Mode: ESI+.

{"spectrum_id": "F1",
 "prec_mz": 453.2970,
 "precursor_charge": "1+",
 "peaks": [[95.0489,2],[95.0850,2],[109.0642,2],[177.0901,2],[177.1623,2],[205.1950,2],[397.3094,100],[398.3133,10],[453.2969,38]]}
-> Composition C27H42NaO4+; not identified further. Likely class: Steroids and steroid derivatives. Another ion of the same compound would help confirm this. Confidence 0.96. RT 13.3 min.

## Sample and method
Source: Mycale (sponge)
Material: frozen sponge tissue
Method: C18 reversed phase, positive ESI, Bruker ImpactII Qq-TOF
Extract: dichloromethane-methanol (1:1)
Setting: Solomon Islands
Data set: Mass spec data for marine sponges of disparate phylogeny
Tags: Marine sponge, Natural products
